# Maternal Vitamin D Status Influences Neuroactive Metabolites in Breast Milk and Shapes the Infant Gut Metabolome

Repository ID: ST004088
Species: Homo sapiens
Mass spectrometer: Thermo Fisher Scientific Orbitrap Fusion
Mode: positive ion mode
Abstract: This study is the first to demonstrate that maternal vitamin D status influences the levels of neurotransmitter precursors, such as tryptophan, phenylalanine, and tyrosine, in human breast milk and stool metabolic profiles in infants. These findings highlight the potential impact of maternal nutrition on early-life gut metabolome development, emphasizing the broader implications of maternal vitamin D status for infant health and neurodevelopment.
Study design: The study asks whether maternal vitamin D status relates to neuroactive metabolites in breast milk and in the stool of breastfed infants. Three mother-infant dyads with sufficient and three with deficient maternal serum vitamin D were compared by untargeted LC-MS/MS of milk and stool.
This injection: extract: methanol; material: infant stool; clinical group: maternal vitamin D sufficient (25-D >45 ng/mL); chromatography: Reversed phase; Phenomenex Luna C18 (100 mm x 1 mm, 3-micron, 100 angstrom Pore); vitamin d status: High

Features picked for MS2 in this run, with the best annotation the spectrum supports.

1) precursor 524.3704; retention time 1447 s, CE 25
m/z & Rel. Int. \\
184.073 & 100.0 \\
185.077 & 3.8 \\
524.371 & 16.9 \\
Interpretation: Composition C26H55NO7P+; not identified further. Class: Glycerophospholipids.
Annotated peaks: 184.073 = C5H15NO4P+; 524.371 = C26H55NO7P+ precursor

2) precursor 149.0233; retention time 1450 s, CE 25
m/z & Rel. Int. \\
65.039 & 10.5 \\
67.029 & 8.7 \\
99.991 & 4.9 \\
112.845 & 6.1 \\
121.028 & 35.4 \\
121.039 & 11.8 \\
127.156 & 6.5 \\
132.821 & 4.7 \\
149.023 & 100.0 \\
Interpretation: Composition C8H5O3+; not identified further.
Annotated peaks: 65.039 = C5H5+ (C3O3 lost); 121.028 = C7H5O2+ (CO lost); 149.023 = C8H5O3+ precursor

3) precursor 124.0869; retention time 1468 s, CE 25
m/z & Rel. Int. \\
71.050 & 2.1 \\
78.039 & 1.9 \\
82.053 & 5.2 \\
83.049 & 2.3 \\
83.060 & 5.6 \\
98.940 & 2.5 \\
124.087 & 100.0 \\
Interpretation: Composition C6H10N3+; not identified further.
Annotated peaks: 83.060 = C4H7N2+ (C2H3N lost); 124.087 = C6H10N3+ precursor

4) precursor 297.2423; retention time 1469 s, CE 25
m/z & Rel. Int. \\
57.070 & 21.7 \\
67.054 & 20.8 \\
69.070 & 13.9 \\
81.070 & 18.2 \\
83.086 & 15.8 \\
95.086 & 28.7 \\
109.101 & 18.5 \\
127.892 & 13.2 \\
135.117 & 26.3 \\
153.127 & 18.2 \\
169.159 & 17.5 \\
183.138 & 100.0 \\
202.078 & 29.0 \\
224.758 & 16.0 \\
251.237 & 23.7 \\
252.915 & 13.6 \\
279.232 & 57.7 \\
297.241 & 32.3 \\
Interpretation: Composition C18H33O3+; not identified further.
Annotated peaks: 57.070 = C4H9+; 67.054 = C5H7+; 69.070 = C5H9+; 81.070 = C6H9+; 83.086 = C6H11+; 95.086 = C7H11+; 109.101 = C8H13+; 135.117 = C10H15+; 153.127 = C10H17O+; 169.159 = C11H21O+; 183.138 = C11H19O2+; 251.237 = C17H31O+ (CH2O2 lost); 279.232 = C18H31O2+ (H2O lost); 297.241 = C18H33O3+ precursor

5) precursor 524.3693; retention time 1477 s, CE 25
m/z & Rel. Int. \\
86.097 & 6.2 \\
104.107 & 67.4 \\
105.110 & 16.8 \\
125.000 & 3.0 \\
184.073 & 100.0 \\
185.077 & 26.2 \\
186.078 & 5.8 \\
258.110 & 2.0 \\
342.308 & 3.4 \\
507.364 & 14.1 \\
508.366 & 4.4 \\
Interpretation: Fragments are those of a lysophosphatidylcholine. Mass fits LPC 18:0, C26H54NO7P, as [M+H]+.
Annotated peaks: 86.097 = C5H12N+; 104.107 = C5H14NO+; 184.073 = C5H15NO4P+

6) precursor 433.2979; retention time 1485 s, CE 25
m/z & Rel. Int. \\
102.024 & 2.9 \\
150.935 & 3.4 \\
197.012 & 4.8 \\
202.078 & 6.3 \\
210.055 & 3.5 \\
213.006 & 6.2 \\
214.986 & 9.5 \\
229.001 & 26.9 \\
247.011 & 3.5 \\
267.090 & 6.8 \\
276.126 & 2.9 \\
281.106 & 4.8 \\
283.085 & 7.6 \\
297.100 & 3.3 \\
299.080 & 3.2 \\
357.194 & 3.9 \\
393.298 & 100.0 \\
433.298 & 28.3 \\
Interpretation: Unassigned.

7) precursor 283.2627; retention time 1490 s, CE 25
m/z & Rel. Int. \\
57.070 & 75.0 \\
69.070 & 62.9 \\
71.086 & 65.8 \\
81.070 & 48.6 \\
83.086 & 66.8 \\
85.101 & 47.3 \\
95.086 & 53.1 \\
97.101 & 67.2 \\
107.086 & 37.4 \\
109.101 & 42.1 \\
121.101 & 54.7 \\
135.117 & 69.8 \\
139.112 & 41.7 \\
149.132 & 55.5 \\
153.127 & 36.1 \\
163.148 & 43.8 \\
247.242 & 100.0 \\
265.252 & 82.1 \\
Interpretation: Composition C18H35O2+; not identified further.
Annotated peaks: 57.070 = C4H9+; 69.070 = C5H9+; 71.086 = C5H11+; 81.070 = C6H9+; 83.086 = C6H11+; 85.101 = C6H13+; 95.086 = C7H11+; 97.101 = C7H13+; 107.086 = C8H11+; 109.101 = C8H13+; 121.101 = C9H13+; 135.117 = C10H15+; 139.112 = C9H15O+; 149.132 = C11H17+; 153.127 = C10H17O+; 247.242 = C18H31+ (2 H2O lost); 265.252 = C18H33O+ (H2O lost)

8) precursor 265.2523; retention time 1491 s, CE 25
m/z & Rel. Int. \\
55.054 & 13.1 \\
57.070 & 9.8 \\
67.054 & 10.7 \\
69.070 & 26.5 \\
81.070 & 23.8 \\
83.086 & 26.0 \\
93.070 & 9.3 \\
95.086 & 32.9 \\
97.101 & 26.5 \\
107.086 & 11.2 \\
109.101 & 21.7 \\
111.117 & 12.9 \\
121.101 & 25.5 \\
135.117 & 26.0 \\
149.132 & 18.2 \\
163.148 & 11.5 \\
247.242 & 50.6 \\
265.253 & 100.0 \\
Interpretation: Composition C18H33O+; not identified further. Class: Fatty Acyls.
Annotated peaks: 55.054 = C4H7+; 57.070 = C4H9+; 67.054 = C5H7+; 69.070 = C5H9+; 81.070 = C6H9+; 83.086 = C6H11+; 93.070 = C7H9+; 95.086 = C7H11+; 97.101 = C7H13+; 107.086 = C8H11+; 109.101 = C8H13+; 111.117 = C8H15+; 121.101 = C9H13+; 135.117 = C10H15+; 149.132 = C11H17+; 163.148 = C12H19+; 247.242 = C18H31+ (H2O lost); 265.253 = C18H33O+ precursor

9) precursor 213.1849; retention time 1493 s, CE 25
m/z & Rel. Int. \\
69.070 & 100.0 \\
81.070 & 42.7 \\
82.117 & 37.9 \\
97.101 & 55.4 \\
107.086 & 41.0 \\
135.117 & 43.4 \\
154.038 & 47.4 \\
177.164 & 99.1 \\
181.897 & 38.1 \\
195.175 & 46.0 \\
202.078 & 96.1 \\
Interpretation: Composition C13H25O2+; not identified further.
Annotated peaks: 69.070 = C5H9+; 81.070 = C6H9+; 97.101 = C7H13+; 107.086 = C8H11+; 135.117 = C10H15+ (C3H10O2 lost); 177.164 = C13H21+ (2 H2O lost); 195.175 = C13H23O+ (H2O lost)
Chance of each structure for C13H24O2 [M+H]+: 5-methyl-5-octyloxolan-2-one, CCCCCCCCC1(C)CCC(=O)O1, p=0.16; delta-Tridecalactone, CCCCCCCCC1CCCC(=O)O1, p=0.12; 7-Butyl-2-methyl-1,6-dioxaspiro[4.5]decane, CCCCC1CCCC2(CCC(C)O2)O1, p=0.06; something else, p=0.66

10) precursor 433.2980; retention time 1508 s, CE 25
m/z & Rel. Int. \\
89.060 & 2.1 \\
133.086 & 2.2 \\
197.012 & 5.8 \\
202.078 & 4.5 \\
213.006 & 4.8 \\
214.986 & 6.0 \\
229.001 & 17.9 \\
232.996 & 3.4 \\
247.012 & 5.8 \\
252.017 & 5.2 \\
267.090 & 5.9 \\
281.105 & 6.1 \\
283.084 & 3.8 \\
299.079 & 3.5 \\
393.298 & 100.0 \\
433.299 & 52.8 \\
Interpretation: No confident match or formula.

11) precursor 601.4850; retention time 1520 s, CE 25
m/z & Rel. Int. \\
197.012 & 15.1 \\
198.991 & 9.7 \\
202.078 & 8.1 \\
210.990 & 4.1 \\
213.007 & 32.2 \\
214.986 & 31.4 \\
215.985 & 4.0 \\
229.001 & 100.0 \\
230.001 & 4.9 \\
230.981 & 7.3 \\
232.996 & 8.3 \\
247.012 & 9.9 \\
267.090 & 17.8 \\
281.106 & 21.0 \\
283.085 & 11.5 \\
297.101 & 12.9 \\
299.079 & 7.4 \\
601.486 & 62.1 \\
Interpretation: Not annotated.

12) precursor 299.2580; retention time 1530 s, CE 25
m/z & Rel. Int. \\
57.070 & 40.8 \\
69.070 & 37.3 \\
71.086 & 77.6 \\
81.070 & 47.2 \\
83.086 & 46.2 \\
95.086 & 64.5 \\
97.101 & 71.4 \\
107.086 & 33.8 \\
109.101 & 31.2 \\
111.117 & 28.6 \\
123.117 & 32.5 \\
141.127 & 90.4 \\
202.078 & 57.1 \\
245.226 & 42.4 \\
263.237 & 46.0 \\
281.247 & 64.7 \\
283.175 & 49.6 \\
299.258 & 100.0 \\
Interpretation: Composition C18H35O3+; not identified further.
Annotated peaks: 57.070 = C4H9+; 69.070 = C5H9+; 71.086 = C5H11+; 81.070 = C6H9+; 83.086 = C6H11+; 95.086 = C7H11+; 97.101 = C7H13+; 107.086 = C8H11+; 109.101 = C8H13+; 111.117 = C8H15+; 123.117 = C9H15+; 141.127 = C9H17O+; 245.226 = C18H29+ (3 H2O lost); 263.237 = C18H31O+ (2 H2O lost); 281.247 = C18H33O2+ (H2O lost); 299.258 = C18H35O3+ precursor

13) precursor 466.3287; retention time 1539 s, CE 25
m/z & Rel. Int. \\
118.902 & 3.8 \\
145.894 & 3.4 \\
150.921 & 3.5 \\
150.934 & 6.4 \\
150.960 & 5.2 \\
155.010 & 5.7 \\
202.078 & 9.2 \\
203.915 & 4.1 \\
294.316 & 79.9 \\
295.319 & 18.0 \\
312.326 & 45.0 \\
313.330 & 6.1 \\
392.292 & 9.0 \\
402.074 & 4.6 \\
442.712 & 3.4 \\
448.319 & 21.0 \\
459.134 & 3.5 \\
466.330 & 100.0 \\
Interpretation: Likely formula C23H48NO6P ([M+H]+, ion C23H49NO6P+). Class: Glycerophospholipids.
Annotated peaks: 155.010 = C3H8O5P+; 294.316 = C20H40N+; 312.326 = C20H42NO+; 392.292 = C20H43NO4P+ (C3H6O2 lost); 448.319 = C23H47NO5P+ (H2O lost); 466.330 = C23H49NO6P+ precursor
Chance of each structure for C23H48NO6P [M+H]+: CCCCCCCCC=CCCCCCCCCNCCOP(=O)(O)OCC(O)CO (in silico), p=0.09; something else, p=0.91

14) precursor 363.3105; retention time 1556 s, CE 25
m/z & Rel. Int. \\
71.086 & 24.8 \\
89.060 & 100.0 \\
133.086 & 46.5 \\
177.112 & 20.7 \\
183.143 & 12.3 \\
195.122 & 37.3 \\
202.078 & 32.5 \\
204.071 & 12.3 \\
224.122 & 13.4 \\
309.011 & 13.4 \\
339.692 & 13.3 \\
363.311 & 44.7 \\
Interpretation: Likely formula C20H42O5 ([M+H]+, ion C20H43O5+). Class: Organooxygen compounds.
Annotated peaks: 71.086 = C5H11+; 195.122 = C8H19O5+; 363.311 = C20H43O5+ precursor
Chance of each structure for C20H42O5 [M+H]+: 3,6,9,12-Tetraoxatetracosan-1-ol, CCCCCCCCCCCCOCCOCCOCCOCCO, p=0.30; 2-[2-[2-(2-dodecan-2-yloxyethoxy)ethoxy]ethoxy]ethanol, CCCCCCCCCCC(C)OCCOCCOCCOCCO, p=0.08; something else, p=0.62

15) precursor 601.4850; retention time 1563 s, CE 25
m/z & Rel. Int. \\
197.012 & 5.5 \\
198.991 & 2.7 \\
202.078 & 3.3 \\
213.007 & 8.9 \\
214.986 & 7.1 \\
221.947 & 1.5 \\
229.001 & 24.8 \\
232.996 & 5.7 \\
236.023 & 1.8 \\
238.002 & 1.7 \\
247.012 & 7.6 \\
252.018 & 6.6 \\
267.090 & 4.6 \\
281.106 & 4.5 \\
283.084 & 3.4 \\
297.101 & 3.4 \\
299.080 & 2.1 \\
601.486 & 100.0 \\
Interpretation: Unknown.

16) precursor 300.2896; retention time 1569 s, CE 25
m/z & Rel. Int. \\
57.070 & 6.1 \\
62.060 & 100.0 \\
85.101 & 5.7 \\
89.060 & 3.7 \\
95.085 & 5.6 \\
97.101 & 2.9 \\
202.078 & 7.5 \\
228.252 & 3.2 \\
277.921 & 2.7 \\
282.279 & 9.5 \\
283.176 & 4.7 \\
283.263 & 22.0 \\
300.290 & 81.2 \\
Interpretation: Level 2: Palmitoylethanolamide | C18H37NO2 | [M+H]+ | C(O)CNC(=O)CCCCCCCCCCCCCCC Lipid shorthand: NAE 16:0. Chain, branch and double-bond positions are not determined. (Organic acids and derivatives > Carboximidic acids and derivatives).
Annotated peaks: 57.070 = C4H9+; 62.060 = C2H8NO+; 85.101 = C6H13+; 95.085 = C7H11+; 97.101 = C7H13+; 282.279 = C18H36NO+ (H2O lost); 283.263 = C18H35O2+ (NH3 lost); 300.290 = C18H38NO2+ precursor

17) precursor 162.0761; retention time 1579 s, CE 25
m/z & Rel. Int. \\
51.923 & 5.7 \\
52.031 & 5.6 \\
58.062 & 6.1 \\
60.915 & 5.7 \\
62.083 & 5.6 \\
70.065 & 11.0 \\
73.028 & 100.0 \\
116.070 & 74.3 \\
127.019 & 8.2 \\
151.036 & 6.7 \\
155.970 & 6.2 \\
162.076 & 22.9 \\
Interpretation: Composition C6H12NO4+; not identified further.
Annotated peaks: 70.065 = C4H8N+ (C2H4O4 lost); 73.028 = C3H5O2+ (C3H7NO2 lost); 116.070 = C5H10NO2+ (CH2O2 lost); 162.076 = C6H12NO4+ precursor

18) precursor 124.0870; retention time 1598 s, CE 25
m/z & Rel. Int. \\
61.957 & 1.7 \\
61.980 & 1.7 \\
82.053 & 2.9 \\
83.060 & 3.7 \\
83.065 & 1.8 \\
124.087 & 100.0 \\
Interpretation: Composition C6H10N3+; not identified further.
Annotated peaks: 83.060 = C4H7N2+ (C2H3N lost); 124.087 = C6H10N3+ precursor

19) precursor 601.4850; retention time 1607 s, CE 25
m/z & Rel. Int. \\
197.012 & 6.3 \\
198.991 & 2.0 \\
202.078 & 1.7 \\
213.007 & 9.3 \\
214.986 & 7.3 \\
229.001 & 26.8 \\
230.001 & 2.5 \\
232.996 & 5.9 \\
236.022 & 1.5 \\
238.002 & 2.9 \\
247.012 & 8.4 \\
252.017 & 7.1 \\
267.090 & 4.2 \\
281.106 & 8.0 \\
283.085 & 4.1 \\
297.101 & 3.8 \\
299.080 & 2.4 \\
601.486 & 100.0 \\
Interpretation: Unassigned.

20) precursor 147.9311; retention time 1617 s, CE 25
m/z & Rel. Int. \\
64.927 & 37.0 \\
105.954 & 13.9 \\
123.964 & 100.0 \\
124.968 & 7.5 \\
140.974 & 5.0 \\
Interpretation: Unassigned.
